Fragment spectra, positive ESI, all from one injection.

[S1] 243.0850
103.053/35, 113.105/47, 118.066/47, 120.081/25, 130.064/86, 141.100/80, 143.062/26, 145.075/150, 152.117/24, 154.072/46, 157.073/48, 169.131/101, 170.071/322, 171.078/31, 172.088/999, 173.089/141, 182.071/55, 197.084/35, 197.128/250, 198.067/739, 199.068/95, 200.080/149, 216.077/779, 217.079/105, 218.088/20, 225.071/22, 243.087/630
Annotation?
Peaks explained: 216.077 C11H10N3O2+, 172.088 C10H10N3+. C12H10N4O2, seen as [M+H]+; assigned to lumichrome, Cc1cc2nc3[nH]c(=O)[nH]c(=O)c3nc2cc1C. Estimated probability 0.92. RT = 9.5 min.
Candidates for C12H10N4O2 [M+H]+, with the chance of each: lumichrome, Cc1cc2nc3[nH]c(=O)[nH]c(=O)c3nc2cc1C, p=92%; none of these, p=8%

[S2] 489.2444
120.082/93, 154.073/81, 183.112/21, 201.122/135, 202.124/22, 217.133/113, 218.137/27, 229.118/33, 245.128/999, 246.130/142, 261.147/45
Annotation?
Main product ions: 245.128 C14H17N2O2+, 217.133 C13H17N2O+, 201.122 C9H17N2O3+, 120.082 C8H10N+. Ion formula C28H33N4O4+; adduct and structure open. Likely class: Carboxylic acids and derivatives. Estimated probability 0.98. RT = 9.3 min

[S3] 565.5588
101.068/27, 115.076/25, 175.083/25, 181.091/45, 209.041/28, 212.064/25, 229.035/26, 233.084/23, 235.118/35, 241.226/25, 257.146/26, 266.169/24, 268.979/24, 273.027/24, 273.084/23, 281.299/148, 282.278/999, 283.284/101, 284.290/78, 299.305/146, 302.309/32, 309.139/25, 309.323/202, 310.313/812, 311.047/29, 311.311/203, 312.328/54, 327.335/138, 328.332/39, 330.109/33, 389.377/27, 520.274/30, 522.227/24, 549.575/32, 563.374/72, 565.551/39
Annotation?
Fragment formulas: 310.313 C20H40NO+, 309.323 C20H41N2+, 299.305 C18H39N2O+, 282.278 C18H36NO+. C36H73N2O2+; most likely C36H72N2O2 as [M+H]+. No structure assigned. Estimated probability 0.96. RT = 11.9 min.
Candidates for C36H72N2O2 [M+H]+, with the chance of each: N-[2-(hexadecanoylamino)ethyl]octadecanamide, CCCCCCCCCCCCCCCCCC(=O)NCCNC(=O)CCCCCCCCCCCCCCC, p=55%; none of these, p=45%

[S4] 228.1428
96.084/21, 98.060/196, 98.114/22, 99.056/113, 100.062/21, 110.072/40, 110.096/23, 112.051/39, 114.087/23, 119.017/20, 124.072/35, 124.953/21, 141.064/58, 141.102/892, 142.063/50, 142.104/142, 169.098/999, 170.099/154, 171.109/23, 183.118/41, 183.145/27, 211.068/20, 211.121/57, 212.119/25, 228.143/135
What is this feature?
Peaks explained: 169.098 C8H13N2O2+, 141.102 C7H13N2O+. C9H18N5O2+; most likely C9H17N5O2 as [M+H]+. No structure assigned. Likely class: Carboxylic acids and derivatives. Estimated probability 0.97. RT = 2.0 min.
Candidates for C9H17N5O2 [M+H]+, with the chance of each: CC1NC(=O)C(CCCNC(=N)N)NC1=O (in silico), p=15%; none of these, p=85%

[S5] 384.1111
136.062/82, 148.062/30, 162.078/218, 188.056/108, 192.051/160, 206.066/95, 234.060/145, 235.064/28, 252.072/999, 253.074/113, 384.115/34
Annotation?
C14H17N5O8, seen as [M+H]+; assigned to S-N6-succinyladenosine, O=C(O)CC(Nc1ncnc2c1ncn2C1OC(CO)C(O)C1O)C(=O)O. Likely class: Purine nucleosides. Estimated probability 0.96. RT = 9.0 min.
Candidates for C14H17N5O8 [M+H]+, with the chance of each: S-N6-succinyladenosine, O=C(O)CC(Nc1ncnc2c1ncn2C1OC(CO)C(O)C1O)C(=O)O, p=96%; none of these, p=4%

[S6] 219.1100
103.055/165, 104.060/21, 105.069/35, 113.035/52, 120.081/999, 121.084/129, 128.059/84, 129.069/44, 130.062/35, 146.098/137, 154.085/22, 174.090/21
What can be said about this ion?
Main product ions: 146.098 C10H12N+, 129.069 C10H9+, 120.081 C8H10N+, 113.035 C4H5N2O2+, 103.055 C8H7+. C12H15N2O2+; most likely C12H14N2O2 as [M+H]+. No structure assigned. Likely class: Carboxylic acids and derivatives. Estimated probability 0.97. RT = 9.1 min.
Candidates for C12H14N2O2 [M+H]+, with the chance of each: Cyclo(L-Phe-Ala), CC1NC(=O)C(Cc2ccccc2)NC1=O, p=27%; none of these, p=73%

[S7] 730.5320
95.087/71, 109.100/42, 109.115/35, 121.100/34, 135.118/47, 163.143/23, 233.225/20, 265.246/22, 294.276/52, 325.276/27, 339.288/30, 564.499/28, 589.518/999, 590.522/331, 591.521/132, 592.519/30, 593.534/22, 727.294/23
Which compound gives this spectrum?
Peaks explained: 135.118 C10H15+, 95.087 C7H11+. Ion formula C40H77NO8P+; adduct and structure open. Estimated probability 0.99. RT = 11.3 min

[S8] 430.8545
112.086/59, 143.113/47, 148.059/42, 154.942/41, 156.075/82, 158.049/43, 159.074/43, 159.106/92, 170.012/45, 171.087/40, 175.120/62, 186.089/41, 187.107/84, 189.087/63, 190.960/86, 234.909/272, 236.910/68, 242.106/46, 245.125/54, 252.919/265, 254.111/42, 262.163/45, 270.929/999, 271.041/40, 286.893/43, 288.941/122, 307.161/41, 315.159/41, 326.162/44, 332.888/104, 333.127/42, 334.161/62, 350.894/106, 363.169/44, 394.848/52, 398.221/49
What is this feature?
Unassigned. RT = 4.2 min

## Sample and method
Organism listed for the study: Colostethus panamansis
MS platform: maXis
Study design: Bacterial isolates cultured from the skin of Panamanian rocket frogs were extracted and profiled by LC-MS/MS to map metabolites onto a 3D frog model. Isolates come from dorsal and ventral body regions of four frogs. Controls include an R2A medium blank and pure compounds.
Sample metadata: extract: ethyl acetate; setting: ventral skin; medium: R2A broth
Title: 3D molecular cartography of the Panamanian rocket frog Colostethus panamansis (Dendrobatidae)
Keywords: Colostethus panamansis, 3D molecular cartography, skin-associated bacteria
